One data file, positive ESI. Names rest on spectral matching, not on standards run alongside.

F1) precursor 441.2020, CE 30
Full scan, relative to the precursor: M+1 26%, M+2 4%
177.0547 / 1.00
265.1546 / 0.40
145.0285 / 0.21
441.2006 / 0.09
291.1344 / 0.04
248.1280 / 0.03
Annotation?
Level 3: C24H28N2O6 | [M+H]+ | Diferuloyl putrescine or isomer | COc1cc(C=CC(=O)NCCCCNC(=O)C=Cc2ccc(O)c(OC)c2)ccc1O. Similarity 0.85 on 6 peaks. Retention 89 s.
Annotated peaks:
  441.2006: C24H29N2O6+ precursor
  291.1344: C15H19N2O4+
  265.1546: C14H21N2O3+
  248.1280: C14H18NO3+
  177.0547: C10H9O3+
  145.0285: C9H5O2+

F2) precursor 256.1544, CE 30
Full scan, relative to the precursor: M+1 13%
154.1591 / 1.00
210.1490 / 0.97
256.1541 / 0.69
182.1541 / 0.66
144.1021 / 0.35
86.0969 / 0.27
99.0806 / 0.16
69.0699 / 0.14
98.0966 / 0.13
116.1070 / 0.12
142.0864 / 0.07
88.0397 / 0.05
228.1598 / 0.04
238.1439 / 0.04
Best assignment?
Best ion formula, uncertain: C13H22NO4+. Class: Carboxylic acids and derivatives. Retention 90 s.
Annotated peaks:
  256.1541: C13H22NO4+ precursor
  210.1490: C12H20NO2+ (loss of CH2O2)
  182.1541: C11H20NO+ (loss of C2H2O3)
  154.1591: C10H20N+
  144.1021: C7H14NO2+
  142.0864: C7H12NO2+
  116.1070: C6H14NO+
  99.0806: C6H11O+
  98.0966: C6H12N+
  88.0397: C3H6NO2+
  86.0969: C5H12N+
  69.0699: C5H9+

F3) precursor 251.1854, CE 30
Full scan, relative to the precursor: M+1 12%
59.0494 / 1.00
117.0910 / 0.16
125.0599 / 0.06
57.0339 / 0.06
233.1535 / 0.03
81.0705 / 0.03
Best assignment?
Ion C12H27O5+, likely [M+H]+ of C12H26O5; structure open. Class: Organooxygen compounds. Retention 91 s.
Annotated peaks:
  125.0599: C7H9O2+
  117.0910: C6H13O2+
  59.0494: C3H7O+
  57.0339: C3H5O+
Chance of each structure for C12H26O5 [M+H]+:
  Tetrapropylene glycol, CC(O)COC(C)COC(C)COC(C)CO: 48%
  CC(O)COCC(C)OC(C)COCC(C)O: 5%
  1-[2-[2-(2-hydroxypropoxy)propoxy]propoxy]propan-2-ol, CC(O)COCC(C)OCC(C)OCC(C)O: 4%
  CC(O)COC(C)COCC(C)OCC(C)O: 4%
  other: 39%

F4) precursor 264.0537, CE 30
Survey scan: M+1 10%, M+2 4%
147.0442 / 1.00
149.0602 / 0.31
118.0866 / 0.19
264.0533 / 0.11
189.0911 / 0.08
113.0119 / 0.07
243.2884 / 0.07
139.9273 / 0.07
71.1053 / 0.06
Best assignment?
Unknown. Retention 91 s.

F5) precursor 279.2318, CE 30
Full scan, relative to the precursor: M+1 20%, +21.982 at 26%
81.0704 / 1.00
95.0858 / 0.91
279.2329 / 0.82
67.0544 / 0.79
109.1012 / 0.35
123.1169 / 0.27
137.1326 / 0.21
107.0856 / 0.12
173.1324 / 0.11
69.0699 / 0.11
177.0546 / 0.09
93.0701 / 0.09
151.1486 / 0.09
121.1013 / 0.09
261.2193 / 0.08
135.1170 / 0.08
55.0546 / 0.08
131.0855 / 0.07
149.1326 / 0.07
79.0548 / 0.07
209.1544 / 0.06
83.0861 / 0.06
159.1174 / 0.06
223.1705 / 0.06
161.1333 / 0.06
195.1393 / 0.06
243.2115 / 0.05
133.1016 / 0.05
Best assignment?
The ion is C18H31O2+. Class: Fatty Acyls. Retention 91 s.
Annotated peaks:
  279.2329: C18H31O2+ precursor
  243.2115: C18H27+ (loss of 2 H2O)
  209.1544: C13H21O2+ (loss of C5H10)
  161.1333: C12H17+
  151.1486: C11H19+
  149.1326: C11H17+
  137.1326: C10H17+
  135.1170: C10H15+
  133.1016: C10H13+
  131.0855: C10H11+
  123.1169: C9H15+
  121.1013: C9H13+
  109.1012: C8H13+
  107.0856: C8H11+
  95.0858: C7H11+
  93.0701: C7H9+
  83.0861: C6H11+
  81.0704: C6H9+
  79.0548: C6H7+
  69.0699: C5H9+
  67.0544: C5H7+
  55.0546: C4H7+

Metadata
Mass spectrometer: Thermo Q Exactive HF hybrid Orbitrap
Run type: pooled QC
Run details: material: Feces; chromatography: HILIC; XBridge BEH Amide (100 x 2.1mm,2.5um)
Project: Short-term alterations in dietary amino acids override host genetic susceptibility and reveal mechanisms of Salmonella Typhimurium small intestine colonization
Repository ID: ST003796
